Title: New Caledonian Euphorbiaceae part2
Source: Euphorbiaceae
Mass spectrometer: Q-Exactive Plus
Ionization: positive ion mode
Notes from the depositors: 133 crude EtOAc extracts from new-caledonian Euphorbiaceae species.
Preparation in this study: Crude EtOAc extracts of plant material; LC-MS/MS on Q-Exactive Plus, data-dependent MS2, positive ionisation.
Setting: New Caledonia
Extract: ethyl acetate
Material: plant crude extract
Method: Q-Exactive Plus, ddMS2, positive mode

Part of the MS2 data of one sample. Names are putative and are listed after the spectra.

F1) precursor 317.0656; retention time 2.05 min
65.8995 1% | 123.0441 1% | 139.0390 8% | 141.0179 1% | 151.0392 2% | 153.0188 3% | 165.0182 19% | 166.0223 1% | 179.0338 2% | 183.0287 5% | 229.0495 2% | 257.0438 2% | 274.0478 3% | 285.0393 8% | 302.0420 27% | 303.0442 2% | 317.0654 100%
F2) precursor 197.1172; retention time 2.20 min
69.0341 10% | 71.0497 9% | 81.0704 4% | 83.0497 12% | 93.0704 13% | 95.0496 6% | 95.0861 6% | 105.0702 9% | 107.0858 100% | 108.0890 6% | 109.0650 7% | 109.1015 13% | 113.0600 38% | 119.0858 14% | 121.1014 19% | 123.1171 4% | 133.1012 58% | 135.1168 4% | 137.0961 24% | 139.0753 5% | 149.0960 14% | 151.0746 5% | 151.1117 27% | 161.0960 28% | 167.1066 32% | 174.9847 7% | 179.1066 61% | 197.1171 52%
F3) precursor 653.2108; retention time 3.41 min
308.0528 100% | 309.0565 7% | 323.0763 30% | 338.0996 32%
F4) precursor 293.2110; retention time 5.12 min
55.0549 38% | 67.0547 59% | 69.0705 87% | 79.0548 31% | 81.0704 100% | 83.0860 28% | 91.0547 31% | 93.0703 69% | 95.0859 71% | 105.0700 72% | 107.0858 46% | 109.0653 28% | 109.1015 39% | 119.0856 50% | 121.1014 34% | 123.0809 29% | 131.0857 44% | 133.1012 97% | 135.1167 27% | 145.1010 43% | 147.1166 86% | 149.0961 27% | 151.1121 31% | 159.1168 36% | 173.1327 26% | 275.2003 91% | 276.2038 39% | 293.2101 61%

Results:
F1 (317.0656): C16H12O7, [M+H]+: Tamarixetin or an isomer (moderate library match). COc1ccc(-c2oc3cc(O)cc(O)c3c(=O)c2O)cc1O.
Annotated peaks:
  139.0390 C7H7O3+
  151.0392 C8H7O3+
  153.0188 C7H5O4+
  165.0182 C8H5O4+
  229.0495 C13H9O4+ (C3H4O3 lost)
  274.0478 C14H10O6+•
  285.0393 C15H9O6+ (CH4O lost)
  302.0420 C15H10O7+•
  317.0654 C16H13O7+ (precursor)
F2 (197.1172): C11H16O3, [M+H]+: Loliolide or an isomer (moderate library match). C12(C)CC(O)CC(C)(C)C1=CC(=O)O2. Belongs to Organoheterocyclic compounds > Benzofurans.
Annotated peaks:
  81.0704 C6H9+
  83.0497 C5H7O+
  93.0704 C7H9+
  95.0496 C6H7O+
  95.0861 C7H11+
  105.0702 C8H9+ (C3H8O3 lost)
  107.0858 C8H11+ (C3H6O3 lost)
  109.0650 C7H9O+ (C4H8O2 lost)
  109.1015 C8H13+ (C3H4O3 lost)
  113.0600 C6H9O2+ (C5H8O lost)
  119.0858 C9H11+ (C2H6O3 lost)
  123.1171 C9H15+ (C2H2O3 lost)
  133.1012 C10H13+ (CH2O2 + H2O lost)
  135.1168 C10H15+ (CH2O3 lost)
  137.0961 C9H13O+ (C2H4O2 lost)
  151.0746 C9H11O2+ (C2H6O lost)
  151.1117 C10H15O+ (CH2O2 lost)
  161.0960 C11H13O+ (2 H2O lost)
  179.1066 C11H15O2+ (H2O lost)
  197.1171 C11H17O3+ (precursor)
F3 (653.2108): No confident match or formula.
F4 (293.2110): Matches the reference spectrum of FA 18:2;O3: C18H32O5, ion [M+H-2H2O]+. Class: fatty acid.
Annotated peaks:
  55.0549 C4H7+
  67.0547 C5H7+
  69.0705 C5H9+
  79.0548 C6H7+
  81.0704 C6H9+
  83.0860 C6H11+
  91.0547 C7H7+
  93.0703 C7H9+
  95.0859 C7H11+
  105.0700 C8H9+
  107.0858 C8H11+
  109.0653 C7H9O+
  109.1015 C8H13+
  119.0856 C9H11+
  121.1014 C9H13+
  123.0809 C8H11O+
  131.0857 C10H11+
  133.1012 C10H13+
  135.1167 C10H15+
  145.1010 C11H13+
  147.1166 C11H15+
  149.0961 C10H13O+
  151.1121 C10H15O+
  159.1168 C12H15+
  173.1327 C13H17+
  275.2003 C18H27O2+ (H2O lost)
  293.2101 C18H29O3+ (precursor)
